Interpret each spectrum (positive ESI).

{"spectrumId": "S1", "precMz": 217.1548, "chargeState": "1+", "mz_array": [71.0859, 84.0446, 88.1122, 110.0236, 111.0269, 130.0499, 144.0809, 171.1493, 200.1282, 217.1554], "intensity_array": [14, 51, 100, 4, 5, 22, 10, 19, 84, 19], "annotation": ["C5H11+", "C4H6NO+", "C5H14N+", "C5H4NO2+", "", "C5H8NO3+ (C5H13N lost)", "", "C9H19N2O+ (CH2O2 lost)", "C10H18NO3+ (NH3 lost)", "C10H21N2O3+ precursor"]}
Assignment: Likely formula C10H20N2O3 ([M+H]+, ion C10H21N2O3+). Likely class: Carboxylic acids and derivatives. Confidence 0.97. RT = 8.0 min.
Structure candidates for C10H20N2O3 [M+H]+, most likely first: 2-amino-5-oxo-5-(pentylamino)pentanoic acid, CCCCCNC(=O)CCC(N)C(=O)O, p=17%; CC(C)CCNC(=O)CCC(N)C(=O)O (in silico), p=8%; 2-amino-5-(2-methylbutylamino)-5-oxopentanoic acid, CCC(C)CNC(=O)CCC(N)C(=O)O (in silico), p=5%; not listed, p=70%

{"spectrumId": "S2", "precMz": 455.2030, "chargeState": "1+", "mz_array": [84.0810, 86.0966, 119.0493, 147.0442, 164.1072, 177.0548, 225.1237, 230.1179, 371.1608, 401.1710], "intensity_array": [22, 5, 10, 100, 6, 6, 8, 7, 24, 11], "annotation": ["C5H10N+", "C5H12N+", "C8H7O+", "C9H7O2+", "C10H14NO+", "C10H9O3+", "C11H17N2O3+", "C14H16NO2+", "C20H23N2O5+ (CH8O4 lost)", "C21H25N2O6+ (3 H2O lost)"]}
Assignment: Likely formula C21H30N2O9 ([M+H]+, ion C21H31N2O9+). Confidence 0.90. RT = 7.9 min

{"spectrumId": "S3", "precMz": 347.1967, "chargeState": "1+", "mz_array": [72.0811, 97.0649, 145.0286, 163.0391, 173.0235, 215.0704, 259.0963, 276.1954, 330.1700, 347.1971], "intensity_array": [33, 59, 8, 84, 11, 23, 100, 11, 10, 40], "annotation": ["C4H10N+", "C6H9O+", "C9H5O2+", "C9H7O3+", "", "C13H11O3+", "C15H15O4+ (C4H12N2 lost)", "C17H26NO2+ (C2HNO2 lost)", "C19H24NO4+ (NH3 lost)", "C19H27N2O4+ precursor"]}
Assignment: Likely formula C19H26N2O4 ([M+H]+, ion C19H27N2O4+). Confidence 0.74. RT = 8.4 min

{"spectrumId": "S4", "precMz": 368.3274, "chargeState": "1+", "mz_array": [71.0859, 72.0811, 98.0601, 99.0806, 100.1121, 280.2269, 297.2532, 350.3163, 351.3011, 368.3271], "intensity_array": [6, 44, 4, 8, 19, 100, 10, 4, 36, 43], "annotation": ["C5H11+", "C4H10N+", "", "C6H11O+", "C6H14N+", "C17H30NO2+ (C4H12N2 lost)", "C17H33N2O2+ (C4H9N lost)", "", "C21H39N2O2+ (NH3 lost)", "C21H42N3O2+ precursor"]}
Assignment: Likely formula C21H41N3O2 ([M+H]+, ion C21H42N3O2+). Confidence 0.99. RT = 8.2 min

{"spectrumId": "S5", "precMz": 245.0919, "chargeState": "1+", "mz_array": [121.0649, 132.0809, 159.0919, 160.0758, 170.0601, 184.0759, 185.0710, 201.1022, 227.0820, 245.0924], "intensity_array": [10, 36, 100, 9, 14, 18, 41, 11, 42, 20], "annotation": ["C8H9O+", "C9H10N+", "C10H11N2+ (C3H2O3 lost)", "C10H10NO+ (C3H3NO2 lost)", "C11H8NO+ (C2H5NO2 lost)", "C12H10NO+ (CH3NO2 lost)", "C11H9N2O+ (C2H4O2 lost)", "C12H13N2O+ (CO2 lost)", "C13H11N2O2+ (H2O lost)", "C13H13N2O3+ precursor"]}
Assignment: The ion is C13H13N2O3+. Confidence 1.00. RT = 8.3 min

{"spectrumId": "S6", "precMz": 652.4061, "chargeState": "1+", "mz_array": [70.0643, 100.0742, 121.0631, 147.1169, 161.1327, 255.2108, 545.3472, 574.3746, 592.3851, 652.4069], "intensity_array": [12, 10, 22, 17, 33, 46, 11, 21, 100, 78], "annotation": ["C4H8N+", "", "", "C11H15+", "C12H17+", "C19H27+", "C32H49O7+", "C33H52NO7+ (C2H6O3 lost)", "C33H54NO8+ (C2H4O2 lost)", "C35H58NO10+ precursor"]}
Assignment: Likely formula C35H57NO10 ([M+H]+, ion C35H58NO10+). Likely class: Steroids and steroid derivatives. Confidence 0.93. RT = 8.3 min.
Structure candidates for C35H57NO10 [M+H]+, most likely first: CC(=O)OC1CC(CO)CNC12OC1CC3C4CCC5CC(OC6OC(CO)C(O)C(O)C6O)CCC5(C)C4CCC3(C)C1C2C (in silico), p=11%; not listed, p=89%

{"spectrumId": "S7", "precMz": 592.3848, "chargeState": "1+", "mz_array": [70.0655, 84.0810, 85.0286, 112.0757, 147.1168, 157.1014, 251.1796, 253.1952, 574.3745, 592.3847], "intensity_array": [7, 19, 7, 21, 7, 14, 7, 21, 100, 40], "annotation": ["C4H8N+", "C5H10N+", "C4H5O2+", "C6H10NO+", "C11H15+", "C12H13+", "C19H23+", "C19H25+", "C33H52NO7+ (H2O lost)", "C33H54NO8+ precursor"]}
Assignment: The ion is C33H54NO8+. Likely class: Steroids and steroid derivatives. Confidence 1.00. RT = 8.2 min

{"spectrumId": "S8", "precMz": 586.3743, "chargeState": "1+", "mz_array": [85.0286, 91.0391, 134.0965, 136.1122, 147.1170, 157.1014, 159.1170, 253.1952, 568.3640, 586.3746], "intensity_array": [6, 5, 46, 62, 6, 12, 5, 10, 35, 100], "annotation": ["C4H5O2+", "C3H7O3+", "C9H12N+", "C9H14N+", "C11H15+", "C12H13+", "C12H15+", "C19H25+", "C34H50NO6+ (H2O lost)", "C34H52NO7+ precursor"]}
Assignment: The ion is C34H52NO7+. Likely class: Steroids and steroid derivatives. Confidence 0.93. RT = 8.4 min

{"spectrumId": "S9", "precMz": 147.0441, "chargeState": "1+", "mz_array": [71.0495, 91.0543, 105.0700, 119.0492, 119.0856, 123.9644, 147.0441], "intensity_array": [1, 52, 1, 100, 3, 9, 74], "annotation": ["", "C7H7+ (C2O2 lost)", "", "C8H7O+ (CO lost)", "", "", "C9H7O2+ precursor"]}
Assignment: The ion is C9H7O2+. Confidence 1.00. RT = 8.1 min

{"spectrumId": "S10", "precMz": 300.1590, "chargeState": "1+", "mz_array": [87.0441, 121.0647, 184.0758, 185.0841, 196.1123, 214.1228, 238.2176, 242.1384, 282.2059, 300.1589], "intensity_array": [20, 2, 9, 1, 1, 73, 2, 1, 2, 100], "annotation": ["C4H7O2+", "", "C12H10NO+", "", "", "C14H16NO+ (C4H6O2 lost)", "", "", "", "C18H22NO3+ precursor"]}
Assignment: The ion is C18H22NO3+. Confidence 0.98. RT = 8.1 min

{"spectrumId": "S11", "precMz": 400.2178, "chargeState": "1+", "mz_array": [70.0654, 73.0287, 85.0286, 97.0285, 115.0390, 121.0648, 127.0390, 133.0496, 145.0496, 180.0997], "intensity_array": [18, 64, 100, 61, 28, 31, 45, 26, 69, 33], "annotation": ["", "C3H5O2+", "C4H5O2+", "C5H5O2+", "C5H7O3+", "C8H9O+", "C6H7O3+", "C5H9O4+", "C6H9O4+", ""]}
Assignment: Likely formula C16H30O10 ([M+NH4]+, ion C16H34NO10+). Likely class: Fatty Acyls. Confidence 0.94. RT = 8.2 min.
Structure candidates for C16H30O10 [M+NH4]+, most likely first: CC(C)CCOC1OC(COC2OCC(O)C(O)C2O)C(O)C(O)C1O, p=10%; CCCCCOC1OC(COC2OCC(O)C(O)C2O)C(O)C(O)C1O (in silico), p=8%; not listed, p=82%

{"spectrumId": "S12", "precMz": 165.0547, "chargeState": "1+", "mz_array": [81.0337, 91.0543, 95.0492, 119.0492, 119.0856, 123.0442, 137.0961, 147.0441, 147.0804, 165.0549], "intensity_array": [3, 16, 3, 40, 7, 4, 4, 100, 2, 6], "annotation": ["", "C7H7+ (C2H2O3 lost)", "", "C8H7O+ (CH2O2 lost)", "", "", "", "C9H7O2+ (H2O lost)", "", "C9H9O3+ precursor"]}
Assignment: The ion is C9H9O3+. Likely class: Cinnamic acids and derivatives. Confidence 1.00. RT = 8.2 min

{"spectrumId": "S13", "precMz": 240.1958, "chargeState": "1+", "mz_array": [79.0545, 81.0701, 93.0699, 95.0856, 107.0856, 109.1013, 121.1013, 137.0597, 222.1856, 240.1960], "intensity_array": [14, 16, 17, 18, 9, 7, 10, 7, 17, 100], "annotation": ["C6H7+", "C6H9+", "C7H9+", "C7H11+", "C8H11+", "C8H13+", "C9H13+", "", "C14H24NO+ (H2O lost)", "C14H26NO2+ precursor"]}
Assignment: The ion is C14H26NO2+. Confidence 0.99. RT = 8.0 min

{"spectrumId": "S14", "precMz": 302.2320, "chargeState": "1+", "mz_array": [79.0544, 81.0700, 93.0699, 95.0856, 109.1012, 121.0648, 121.1013, 222.2218, 240.2323, 284.2216], "intensity_array": [9, 19, 15, 16, 9, 10, 8, 10, 12, 100], "annotation": ["C6H7+", "C6H9+", "C7H9+", "C7H11+", "C8H13+", "C8H9O+", "C9H13+", "C15H28N+ (CH4O4 lost)", "C15H30NO+ (CH2O3 lost)", "C16H30NO3+ (H2O lost)"]}
Assignment: Likely formula C16H31NO4 ([M+H]+, ion C16H32NO4+). Confidence 0.82. RT = 8.0 min.
Structure candidates for C16H31NO4 [M+H]+, most likely first: CC1NC(CCCCCCCC(O)CC(=O)O)CCC1O (in silico), p=18%; not listed, p=82%

{"spectrumId": "S15", "precMz": 505.2256, "chargeState": "1+", "mz_array": [70.0655, 84.0811, 86.0967, 201.0366, 203.0522, 275.0740, 333.0792, 335.0947, 373.1831, 505.2257], "intensity_array": [1, 1, 1, 1, 1, 2, 29, 18, 1, 100], "annotation": ["", "", "", "", "", "C9H16NaO8+", "C11H18NaO10+", "C11H20NaO10+", "C16H30NaO8+", "C21H38NaO12+ precursor"]}
Assignment: Likely formula C21H38O12 ([M+Na]+, ion C21H38NaO12+). Likely class: Fatty Acyls. Confidence 0.94. RT = 7.9 min

{"spectrumId": "S16", "precMz": 191.1430, "chargeState": "1+", "mz_array": [95.0856, 107.0856, 121.0649, 121.1012, 131.0856, 133.1012, 135.0805, 149.0963, 173.1326, 191.1432], "intensity_array": [22, 49, 37, 42, 30, 28, 24, 29, 46, 100], "annotation": ["C7H11+ (C6H8O lost)", "C8H11+ (C5H8O lost)", "C8H9O+ (C5H10 lost)", "C9H13+ (C4H6O lost)", "C10H11+ (C3H8O lost)", "C10H13+ (C3H6O lost)", "C9H11O+ (C4H8 lost)", "C10H13O+ (C3H6 lost)", "C13H17+ (H2O lost)", "C13H19O+ precursor"]}
Assignment: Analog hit: 3-(2-methylpropyl)-3a,4,5,6-tetrahydro-2-benzofuran-1(3h)-one | CC(C)CC1OC(=O)C2=CCCCC21 | [M+H-H2O]+ | delta +14.0157 | +CH2. That gives C13H19O+. Likely change: one more CH2 (methylated form or homolog). Treat the relationship as a lead only. RT = 8.3 min

{"spectrumId": "S17", "precMz": 262.0919, "chargeState": "1+", "mz_array": [86.0602, 87.0441, 88.0394, 110.0601, 121.0648, 138.0550, 152.0707, 156.0656, 174.0762, 262.0918], "intensity_array": [24, 73, 39, 27, 79, 63, 31, 35, 100, 46], "annotation": ["C4H8NO+", "C4H7O2+", "C3H6NO2+", "C6H8NO+", "C8H9O+", "C7H8NO2+", "C8H10NO2+", "C7H10NO3+", "C7H12NO4+ (C3H4O3 lost)", "C10H16NO7+ precursor"]}
Assignment: The ion is C10H16NO7+. Likely class: Carboxylic acids and derivatives. Confidence 0.99. RT = 8.3 min

{"spectrumId": "S18", "precMz": 187.1330, "chargeState": "1+", "mz_array": [71.0495, 81.0701, 85.0649, 91.0542, 105.0699, 107.0856, 109.1013, 133.1012, 151.1119, 169.1223], "intensity_array": [60, 38, 100, 34, 39, 35, 57, 95, 46, 16], "annotation": ["C4H7O+", "C6H9+", "C5H9O+", "C7H7+ (C3H12O3 lost)", "C8H9+ (C2H10O3 lost)", "C8H11+ (C2H8O3 lost)", "C8H13+ (C2H6O3 lost)", "C10H13+ (3 H2O lost)", "C10H15O+ (2 H2O lost)", "C10H17O2+ (H2O lost)"]}
Assignment: The ion is C10H19O3+. Confidence 0.94. RT = 8.1 min

{"spectrumId": "S19", "precMz": 765.1852, "chargeState": "1+", "mz_array": [71.0494, 97.0286, 185.0422, 187.0582, 243.0846, 317.0843, 324.0238, 331.1000, 463.1424, 765.1862], "intensity_array": [6, 2, 4, 2, 2, 6, 10, 15, 52, 100], "annotation": ["C4H7O+", "", "C6H10NaO5+", "C6H12NaO5+", "C9H16NaO6+", "C11H18NaO9+", "C15H9NaO7+•", "C12H20NaO9+", "C17H28NaO13+", "C32H38NaO20+ precursor"]}
Assignment: quercetin 3-(2G-xylosylrutinoside), CC1OC(OCC2OC(Oc3c(-c4ccc(O)c(O)c4)oc4cc(O)cc(O)c4c3=O)C(OC3OCC(O)C(O)C3O)C(O)C2O)C(O)C(O)C1O or a close isomer (C32H38O20, [M+Na]+). Likely class: Flavonoids. Confidence 0.97. RT = 8.3 min.
Structure candidates for C32H38O20 [M+Na]+, most likely first: CC1OC(OCC2OC(Oc3c(-c4ccc(O)c(O)c4)oc4cc(O)cc(O)c4c3=O)C(OC3OCC(O)(CO)C3O)C(O)C2O)C(O)C(O)C1O, p=15%; CC1OC(OCC2OC(Oc3c(-c4ccc(O)c(O)c4)oc4cc(O)cc(O)c4c3=O)C(O)C(OC3OCC(O)(CO)C3O)C2O)C(O)C(O)C1O, p=12%; quercetin 3-(2G-xylosylrutinoside), CC1OC(OCC2OC(Oc3c(-c4ccc(O)c(O)c4)oc4cc(O)cc(O)c4c3=O)C(OC3OCC(O)C(O)C3O)C(O)C2O)C(O)C(O)C1O, p=7%; not listed, p=66%

{"spectrumId": "S20", "precMz": 262.1649, "chargeState": "1+", "mz_array": [70.0655, 87.0442, 88.0394, 88.0758, 138.0551, 148.0969, 174.0762, 188.1282, 216.1597, 262.1648], "intensity_array": [11, 13, 8, 100, 10, 17, 15, 9, 18, 48], "annotation": ["C4H8N+", "C4H7O2+", "C3H6NO2+", "C4H10NO+", "C7H8NO2+", "C6H14NO3+", "C7H12NO4+ (C5H12O lost)", "C9H18NO3+ (C3H6O2 lost)", "C11H22NO3+ (CH2O2 lost)", "C12H24NO5+ precursor"]}
Assignment: Likely formula C12H23NO5 ([M+H]+, ion C12H24NO5+). Confidence 0.81. RT = 7.9 min

{"spectrumId": "S21", "precMz": 344.1343, "chargeState": "1+", "mz_array": [85.0285, 91.0543, 97.0285, 119.0493, 123.0441, 127.0391, 145.0497, 147.0441, 165.0548, 180.0870], "intensity_array": [13, 2, 3, 8, 2, 3, 3, 100, 52, 1], "annotation": ["C4H5O2+", "", "", "C8H7O+", "", "", "", "C9H7O2+", "C9H9O3+", ""]}
Assignment: Likely formula C15H18O8 ([M+NH4]+, ion C15H22NO8+). Likely class: Organooxygen compounds. Confidence 1.00. RT = 8.1 min.
Structure candidates for C15H18O8 [M+NH4]+, most likely first: O=C(O)C=Cc1ccc(OC2OC(CO)C(O)C(O)C2O)cc1, p=30%; Coumaroyl Hexoside, O=C(C=Cc1ccc(O)cc1)OC1OC(CO)C(O)C(O)C1O, p=8%; O=C(O)C=Cc1ccccc1OC1OC(CO)C(O)C(O)C1O, p=5%; not listed, p=57%

{"spectrumId": "S22", "precMz": 485.3224, "chargeState": "1+", "mz_array": [81.0700, 84.0809, 95.0855, 127.1230, 170.1176, 187.1441, 331.1861, 347.1815, 349.1971, 485.3222], "intensity_array": [54, 100, 14, 33, 9, 9, 13, 11, 35, 81], "annotation": ["C6H9+", "C5H10N+", "C7H11+", "C7H15N2+", "C9H16NO2+", "C9H19N2O2+", "C15H27N2O6+", "C15H27N2O7+", "C15H29N2O7+", "C25H45N2O7+ precursor"]}
Assignment: Tentative composition C25H45N2O7+. Confidence 0.65. RT = 8.1 min

{"spectrumId": "S23", "precMz": 265.1432, "chargeState": "1+", "mz_array": [105.0699, 119.0856, 121.0648, 135.0805, 159.1169, 175.0754, 187.1117, 203.1067, 247.1327, 265.1434], "intensity_array": [62, 85, 51, 95, 50, 100, 53, 57, 51, 70], "annotation": ["C8H9+", "C9H11+", "C8H9O+", "C9H11O+", "C12H15+", "C11H11O2+ (C4H10O2 lost)", "C13H15O+ (C2H6O3 lost)", "C13H15O2+ (C2H6O2 lost)", "C15H19O3+ (H2O lost)", "C15H21O4+ precursor"]}
Assignment: The ion is C15H21O4+. Confidence 1.00. RT = 7.9 min

{"spectrumId": "S24", "precMz": 304.2478, "chargeState": "1+", "mz_array": [81.0700, 93.0699, 95.0855, 109.1012, 224.2374, 226.2168, 250.2164, 268.2270, 286.2373, 304.2476], "intensity_array": [23, 9, 24, 14, 33, 10, 17, 14, 100, 89], "annotation": ["C6H9+", "C7H9+", "C7H11+", "C8H13+", "C15H30N+ (CH4O4 lost)", "C14H28NO+ (C2H6O3 lost)", "C16H28NO+ (3 H2O lost)", "C16H30NO2+ (2 H2O lost)", "C16H32NO3+ (H2O lost)", "C16H34NO4+ precursor"]}
Assignment: Likely formula C16H33NO4 ([M+H]+, ion C16H34NO4+). Confidence 0.95. RT = 8.1 min

{"spectrumId": "S25", "precMz": 754.4373, "chargeState": "1+", "mz_array": [70.0655, 85.0285, 97.0286, 114.0915, 124.1123, 126.1278, 127.0391, 718.4167, 736.4277, 754.4383], "intensity_array": [9, 9, 5, 10, 4, 7, 3, 10, 12, 100], "annotation": ["C4H8N+", "C4H5O2+", "C5H5O2+", "C6H12NO+", "C8H14N+", "C8H16N+", "C6H7O3+", "C39H60NO11+ (2 H2O lost)", "C39H62NO12+ (H2O lost)", "C39H64NO13+ precursor"]}
Assignment: Likely formula C39H63NO13 ([M+H]+, ion C39H64NO13+). Confidence 0.99. RT = 8.3 min.
Structure candidates for C39H63NO13 [M+H]+, most likely first: CC1CCC2(NC1)OC1CC3C4CC=C5CC(OC6OC(CO)C(OC7OC(CO)C(O)C(O)C7O)C(O)C6O)CCC5(C)C4CC(O)C3(C)C1C2C (in silico), p=15%; not listed, p=85%

{"spectrumId": "S26", "precMz": 169.1224, "chargeState": "1+", "mz_array": [71.0495, 72.0811, 81.0701, 85.0649, 105.0699, 107.0856, 109.1013, 110.0237, 133.1013, 151.1119], "intensity_array": [57, 56, 65, 100, 34, 41, 49, 51, 63, 51], "annotation": ["C4H7O+ (C6H10O lost)", "", "C6H9+ (C4H8O2 lost)", "C5H9O+ (C5H8O lost)", "C8H9+ (C2H8O2 lost)", "C8H11+ (C2H6O2 lost)", "C8H13+ (C2H4O2 lost)", "", "C10H13+ (2 H2O lost)", "C10H15O+ (H2O lost)"]}
Assignment: The ion is C10H17O2+. Confidence 1.00. RT = 8.1 min

{"spectrumId": "S27", "precMz": 443.2981, "chargeState": "1+", "mz_array": [70.0655, 86.0966, 115.0868, 116.0706, 128.1071, 156.1133, 158.0925, 175.1191, 271.1760, 443.2978], "intensity_array": [21, 96, 5, 10, 18, 15, 11, 26, 12, 100], "annotation": ["C4H8N+", "C5H12N+", "C5H11N2O+", "C5H10NO2+", "C7H14NO+", "C7H14N3O+", "C6H12N3O2+", "C6H15N4O2+", "C12H23N4O3+", "C20H39N6O5+ precursor"]}
Assignment: Likely formula C20H38N6O5 ([M+H]+, ion C20H39N6O5+). Confidence 0.98. RT = 8.1 min.
Structure candidates for C20H38N6O5 [M+H]+, most likely first: Leupeptin acid, CC(=O)NC(CC(C)C)C(=O)NC(CC(C)C)C(=O)NC(CCCN=C(N)N)C(=O)O, p=10%; not listed, p=90%

{"spectrumId": "S28", "precMz": 377.1459, "chargeState": "1+", "mz_array": [75.0443, 81.0337, 99.0441, 172.0871, 198.0667, 200.0823, 216.0770, 243.0877, 359.1353, 377.1459], "intensity_array": [3, 4, 7, 23, 3, 5, 15, 100, 4, 95], "annotation": ["C3H7O2+", "C5H5O+", "C5H7O2+", "C10H10N3+", "C11H8N3O+", "C11H10N3O+", "C11H10N3O2+", "C12H11N4O2+ (*n1c2nc(=O)nc(O)c-2nc2cc(C)c(C)cc21)", "C17H19N4O5+ (H2O lost)", "C17H21N4O6+ precursor"]}
Assignment: Neutral formula C17H20N4O6 ([M+H]+); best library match Riboflavin, SMILES Cc1cc2nc3c(O)nc(=O)nc-3n(CC(O)C(O)C(O)CO)c2cc1C. RT = 8.2 min

{"spectrumId": "S29", "precMz": 232.1908, "chargeState": "1+", "mz_array": [81.0701, 83.0857, 95.0856, 118.0863, 121.0648, 159.0290, 170.1904, 196.1696, 214.1802, 232.1906], "intensity_array": [21, 11, 25, 42, 10, 14, 30, 36, 31, 100], "annotation": ["C6H9+", "C6H11+", "C7H11+", "C5H12NO2+", "C8H9O+", "", "C11H24N+ (CH2O3 lost)", "C12H22NO+ (2 H2O lost)", "C12H24NO2+ (H2O lost)", "C12H26NO3+ precursor"]}
Assignment: Likely formula C12H25NO3 ([M+H]+, ion C12H26NO3+). Confidence 0.94. RT = 8.0 min.
Structure candidates for C12H25NO3 [M+H]+, most likely first: 12-amino-3-hydroxydodecanoic acid, NCCCCCCCCCC(O)CC(=O)O, p=30%; not listed, p=70%

{"spectrumId": "S30", "precMz": 408.1802, "chargeState": "1+", "mz_array": [83.0857, 84.0445, 116.0166, 121.0649, 144.0115, 159.0840, 162.0221, 262.1107, 279.1373, 333.1481], "intensity_array": [29, 12, 45, 6, 29, 36, 100, 40, 15, 9], "annotation": ["C6H11+", "C4H6NO+", "C4H6NOS+", "", "C5H6NO2S+", "C8H15OS+", "C5H8NO3S+", "C11H20NO4S+", "C11H23N2O4S+", "C14H25N2O5S+ (C2H5NO2 lost)"]}
Assignment: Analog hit: S-hexyl-glutathione | CCCCCCSCC(NC(=O)CCC(N)C(=O)O)C(=O)NCC(=O)O | [M+H]+ | delta +15.9949 | +O. So [M+H]+ of C16H29N3O7S. The scaffold is a hypothesis. RT = 8.3 min

{"spectrumId": "S31", "precMz": 254.1538, "chargeState": "1+", "mz_array": [91.0543, 93.0700, 95.0492, 103.0545, 121.0649, 134.0966, 180.0656, 182.0817, 236.0921, 254.1545], "intensity_array": [5, 12, 3, 5, 100, 49, 3, 3, 4, 45], "annotation": ["C7H7+", "C7H9+", "", "C8H7+", "C8H9O+", "C9H12N+", "", "", "", "C17H20NO+ precursor"]}
Assignment: The ion is C17H20NO+. Confidence 0.99. RT = 8.2 min

{"spectrumId": "S32", "precMz": 268.1542, "chargeState": "1+", "mz_array": [81.0700, 94.0652, 96.0808, 121.0648, 137.0961, 154.0863, 204.1384, 222.1491, 250.1437, 268.1542], "intensity_array": [8, 17, 19, 54, 14, 9, 20, 21, 27, 100], "annotation": ["C6H9+", "C6H8N+", "C6H10N+", "C8H9O+", "C9H13O+", "C8H12NO2+", "C13H18NO+ (CH2O2 + H2O lost)", "C13H20NO2+ (CH2O2 lost)", "C14H20NO3+ (H2O lost)", "C14H22NO4+ precursor"]}
Assignment: Likely formula C14H21NO4 ([M+H]+, ion C14H22NO4+). Confidence 0.78. RT = 8.1 min

{"spectrumId": "S33", "precMz": 430.3318, "chargeState": "1+", "mz_array": [81.0700, 84.0809, 123.1168, 157.1013, 159.0654, 216.1233, 253.1951, 271.2055, 412.3212, 430.3313], "intensity_array": [8, 11, 8, 7, 11, 24, 9, 12, 54, 100], "annotation": ["C6H9+", "C5H10N+", "C9H15+", "C12H13+", "", "", "C19H25+", "C19H27O+", "C27H42NO2+ (H2O lost)", "C27H44NO3+ precursor"]}
Assignment: Likely formula C27H43NO3 ([M+H]+, ion C27H44NO3+). Likely class: Steroids and steroid derivatives. Confidence 0.93. RT = 8.3 min

{"spectrumId": "S34", "precMz": 412.2184, "chargeState": "1+", "mz_array": [73.0287, 85.0285, 97.0285, 115.0391, 127.0391, 133.0496, 145.0497, 163.0602, 303.0495, 377.0186], "intensity_array": [56, 100, 67, 33, 38, 28, 52, 10, 10, 12], "annotation": ["C3H5O2+", "C4H5O2+", "C5H5O2+", "C5H7O3+", "C6H7O3+", "C5H9O4+", "C6H9O4+", "C6H11O5+", "", ""]}
Assignment: [M+NH4]+ of C17H30O10. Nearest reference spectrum 3-Hexenylvicianoside, CCC=CCCOC1OC(COC2OCC(O)C(O)C2O)C(O)C(O)C1O; the fit is partial, so an isomer is as likely. RT = 8.4 min

{"spectrumId": "S35", "precMz": 284.2216, "chargeState": "1+", "mz_array": [79.0545, 81.0701, 93.0700, 95.0856, 107.0855, 109.1013, 222.2218, 240.2322, 266.2121, 284.2217], "intensity_array": [7, 15, 9, 14, 6, 7, 8, 11, 6, 100], "annotation": ["C6H7+", "C6H9+", "C7H9+", "C7H11+", "C8H11+", "C8H13+", "C15H28N+ (CH2O3 lost)", "C15H30NO+ (CO2 lost)", "C16H28NO2+ (H2O lost)", "C16H30NO3+ precursor"]}
Assignment: The ion is C16H30NO3+. Confidence 1.00. RT = 8.0 min

{"spectrumId": "S36", "precMz": 406.1642, "chargeState": "1+", "mz_array": [76.0218, 81.0701, 84.0445, 98.0965, 116.0165, 156.0843, 156.1020, 162.0221, 174.0949, 259.1110], "intensity_array": [12, 13, 15, 15, 16, 22, 16, 20, 11, 100], "annotation": ["C2H6NS+", "C6H9+", "C4H6NO+", "C6H12N+", "C4H6NOS+", "C8H14NS+", "C8H14NO2+", "C5H8NO3S+", "C8H16NOS+", "C11H19N2O3S+"]}
Assignment: Likely formula C16H27N3O7S ([M+H]+, ion C16H28N3O7S+). Likely class: Carboxylic acids and derivatives. Confidence 0.93. RT = 8.3 min.
Structure candidates for C16H27N3O7S [M+H]+, most likely first: CCCC(CC=O)SCC(NC(=O)CCC(N)C(=O)O)C(=O)NCC(=O)O, p=30%; not listed, p=70%

{"spectrumId": "S37", "precMz": 149.0961, "chargeState": "1+", "mz_array": [79.0544, 91.0543, 93.0700, 105.0700, 116.0621, 121.0649, 121.1012, 123.0805, 131.0856, 149.0963], "intensity_array": [7, 22, 17, 18, 10, 15, 30, 6, 20, 100], "annotation": ["C6H7+ (C4H6O lost)", "C7H7+ (C3H6O lost)", "C7H9+ (C3H4O lost)", "C8H9+ (C2H4O lost)", "C9H8+•", "C8H9O+ (C2H4 lost)", "C9H13+ (CO lost)", "C8H11O+ (C2H2 lost)", "C10H11+ (H2O lost)", "C10H13O+ precursor"]}
Assignment: The ion is C10H13O+. Confidence 1.00. RT = 8.2 min

{"spectrumId": "S38", "precMz": 307.1646, "chargeState": "1+", "mz_array": [84.0809, 91.0543, 98.0965, 119.0492, 130.0863, 143.1180, 147.0441, 161.1286, 261.1592, 307.1649], "intensity_array": [14, 3, 4, 13, 13, 1, 100, 42, 2, 13], "annotation": ["C5H10N+", "", "C6H12N+", "C8H7O+", "C6H12NO2+", "", "C9H7O2+", "C7H17N2O2+", "", "C16H23N2O4+ precursor"]}
Assignment: Likely formula C16H22N2O4 ([M+H]+, ion C16H23N2O4+). Confidence 0.99. RT = 8.0 min

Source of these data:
Source: Solanum lycopersicum
MS platform: Q Exactive
Study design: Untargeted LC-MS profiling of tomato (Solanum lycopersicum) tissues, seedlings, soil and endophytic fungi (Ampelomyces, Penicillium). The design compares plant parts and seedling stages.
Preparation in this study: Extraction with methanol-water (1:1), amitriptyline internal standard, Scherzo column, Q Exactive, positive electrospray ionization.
Extract: methanol-water (1:1)
Material: Leaves
Method: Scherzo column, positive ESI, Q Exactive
Title: Tomato Endophyte Positive Mode
